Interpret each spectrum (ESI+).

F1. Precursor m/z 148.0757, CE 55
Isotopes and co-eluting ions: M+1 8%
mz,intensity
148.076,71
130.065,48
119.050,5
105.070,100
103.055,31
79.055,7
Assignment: Ion formula C9H10NO+; adduct and structure open. Retention 667 s.
Assigned peaks: 148.076 C9H10NO+ (precursor); 130.065 C9H8N+ (H2O lost); 119.050 C8H7O+ (CH3N lost); 105.070 C8H9+ (HNCO lost); 103.055 C8H7+ (CH3NO lost); 79.055 C6H7+ (C3H3NO lost)

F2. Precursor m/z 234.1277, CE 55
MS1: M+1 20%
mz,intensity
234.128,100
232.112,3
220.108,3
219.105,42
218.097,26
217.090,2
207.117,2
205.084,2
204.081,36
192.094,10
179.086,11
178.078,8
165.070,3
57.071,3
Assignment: Ion formula C17H16N+; adduct and structure open. Retention 670 s.
Assigned peaks: 234.128 C17H16N+ (precursor); 219.105 C16H13N+•; 218.097 C16H12N+ (CH4 lost); 207.117 C16H15+ (HCN lost); 204.081 C15H10N+ (C2H6 lost); 192.094 C15H12+•; 179.086 C14H11+ (C3H5N lost); 178.078 C14H10+•; 165.070 C13H9+ (C4H7N lost); 57.071 C4H9+

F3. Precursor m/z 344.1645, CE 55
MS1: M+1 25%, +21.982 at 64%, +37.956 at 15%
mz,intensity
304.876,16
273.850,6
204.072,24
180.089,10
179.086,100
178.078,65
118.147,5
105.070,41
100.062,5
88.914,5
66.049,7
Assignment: Ion formula C23H22NO2+; adduct and structure open. Likely class: Fluorenes. Retention 666 s.
Assigned peaks: 179.086 C14H11+; 178.078 C14H10+•; 105.070 C8H9+

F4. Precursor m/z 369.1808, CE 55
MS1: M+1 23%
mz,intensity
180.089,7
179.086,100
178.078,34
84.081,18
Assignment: C21H25N2O4+; most likely C21H24N2O4 as [M+H]+. No structure assigned. Likely class: Fluorenes. Retention 664 s.
Possible structures for C21H24N2O4 [M+H]+ (probability): NC(CCCCNC(=O)OCC1c2ccccc2-c2ccccc21)C(=O)O (30%); Fmoc-Lys-OH, NCCCCC(NC(=O)OCC1c2ccccc2-c2ccccc21)C(=O)O (27%); none of these (43%)
Assigned peaks: 179.086 C14H11+; 178.078 C14H10+•; 84.081 C5H10N+

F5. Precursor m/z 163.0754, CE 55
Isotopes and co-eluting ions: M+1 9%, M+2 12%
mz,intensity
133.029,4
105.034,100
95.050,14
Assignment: Ion formula C10H11O2+; adduct and structure open. Retention 675 s.
Assigned peaks: 133.029 C8H5O2+ (C2H6 lost); 105.034 C7H5O+ (C3H6O lost); 95.050 C6H7O+ (C4H4O lost)

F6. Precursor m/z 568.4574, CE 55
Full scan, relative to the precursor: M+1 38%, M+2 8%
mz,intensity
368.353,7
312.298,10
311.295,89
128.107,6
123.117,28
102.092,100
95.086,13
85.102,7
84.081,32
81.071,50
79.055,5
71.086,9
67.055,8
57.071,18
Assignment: Ion formula C33H62NO6+; adduct and structure open. Retention 685 s.
Assigned peaks: 368.353 C23H46NO2+; 311.295 C20H39O2+; 128.107 C7H14NO+; 123.117 C9H15+; 102.092 C5H12NO+; 95.086 C7H11+; 85.102 C6H13+; 84.081 C5H10N+; 81.071 C6H9+; 79.055 C6H7+; 71.086 C5H11+; 67.055 C5H7+; 57.071 C4H9+

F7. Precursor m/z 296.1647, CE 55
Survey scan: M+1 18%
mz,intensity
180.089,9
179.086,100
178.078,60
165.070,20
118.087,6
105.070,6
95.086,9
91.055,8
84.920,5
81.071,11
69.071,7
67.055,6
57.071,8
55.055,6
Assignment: Ion formula C19H22NO2+; adduct and structure open. Retention 668 s.
Assigned peaks: 179.086 C14H11+; 178.078 C14H10+•; 165.070 C13H9+; 118.087 C5H12NO2+; 105.070 C8H9+; 95.086 C7H11+; 91.055 C7H7+; 81.071 C6H9+; 69.071 C5H9+; 67.055 C5H7+; 57.071 C4H9+; 55.055 C4H7+

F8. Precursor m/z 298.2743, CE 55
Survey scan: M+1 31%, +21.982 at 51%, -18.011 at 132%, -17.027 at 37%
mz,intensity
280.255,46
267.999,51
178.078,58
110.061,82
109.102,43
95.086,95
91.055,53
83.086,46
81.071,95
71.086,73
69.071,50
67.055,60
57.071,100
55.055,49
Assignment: Ion formula C18H36NO2+; adduct and structure open. Retention 683 s.
Assigned peaks: 110.061 C6H8NO+; 109.102 C8H13+; 95.086 C7H11+; 91.055 C7H7+; 83.086 C6H11+; 81.071 C6H9+; 71.086 C5H11+; 69.071 C5H9+; 67.055 C5H7+; 57.071 C4H9+; 55.055 C4H7+

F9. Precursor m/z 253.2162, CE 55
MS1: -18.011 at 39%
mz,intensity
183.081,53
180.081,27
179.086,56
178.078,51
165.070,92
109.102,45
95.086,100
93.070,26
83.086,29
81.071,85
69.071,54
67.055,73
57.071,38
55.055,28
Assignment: Ion formula C16H29O2+; adduct and structure open. Retention 673 s.
Assigned peaks: 109.102 C8H13+; 95.086 C7H11+; 93.070 C7H9+; 83.086 C6H11+; 81.071 C6H9+; 69.071 C5H9+; 67.055 C5H7+; 57.071 C4H9+; 55.055 C4H7+

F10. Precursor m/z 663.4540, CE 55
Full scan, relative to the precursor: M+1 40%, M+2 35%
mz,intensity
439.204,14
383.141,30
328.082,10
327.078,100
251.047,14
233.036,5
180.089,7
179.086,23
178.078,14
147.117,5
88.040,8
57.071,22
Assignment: C42H64O4P+; most likely C42H63O4P as [M+H]+. No structure assigned. Likely class: Organic phosphoric acids and derivatives. Retention 672 s.
Possible structures for C42H63O4P [M+H]+ (probability): Tris(2,4-di-tert-butylphenyl)phosphate, CC(C)(C)c1ccc(OP(=O)(Oc2ccc(C(C)(C)C)cc2C(C)(C)C)Oc2ccc(C(C)(C)C)cc2C(C)(C)C)c(C(C)(C)C)c1 (47%); tris[2-(2,4,4-trimethylpentan-2-yl)phenyl] phosphate, CC(C)(C)CC(C)(C)c1ccccc1OP(=O)(Oc1ccccc1C(C)(C)CC(C)(C)C)Oc1ccccc1C(C)(C)CC(C)(C)C (5%); none of these (48%)
Assigned peaks: 439.204 C26H32O4P+; 327.078 C18H16O4P+; 251.047 C12H12O4P+; 233.036 C12H10O3P+; 179.086 C14H11+; 178.078 C14H10+•; 147.117 C11H15+; 57.071 C4H9+

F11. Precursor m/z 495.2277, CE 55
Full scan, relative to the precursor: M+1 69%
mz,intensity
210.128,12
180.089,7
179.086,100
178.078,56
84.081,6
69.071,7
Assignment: Ion formula C31H31N2O4+; adduct and structure open. Likely class: Fluorenes. Retention 666 s.
Assigned peaks: 210.128 C15H16N+; 179.086 C14H11+; 178.078 C14H10+•; 84.081 C5H10N+; 69.071 C5H9+

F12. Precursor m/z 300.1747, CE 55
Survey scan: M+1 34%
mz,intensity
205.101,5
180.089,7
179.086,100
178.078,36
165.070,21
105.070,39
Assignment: Ion formula C22H22N+; adduct and structure open. Retention 664 s.
Assigned peaks: 205.101 C16H13+ (C6H9N lost); 179.086 C14H11+; 178.078 C14H10+•; 165.070 C13H9+; 105.070 C8H9+

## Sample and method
Source: Bacteroides thetaiotaomicron
MS platform: Thermo Q-Exactive HF
Study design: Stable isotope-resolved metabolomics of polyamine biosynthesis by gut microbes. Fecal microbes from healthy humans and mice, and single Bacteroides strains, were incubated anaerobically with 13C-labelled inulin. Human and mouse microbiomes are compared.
Time: 24 h
Treatment: 13C-labelled inulin tracer
Material: microbial cells
Method: Fmoc-derivatization-LC-HRMS
Strain: ATCC 29148
Title: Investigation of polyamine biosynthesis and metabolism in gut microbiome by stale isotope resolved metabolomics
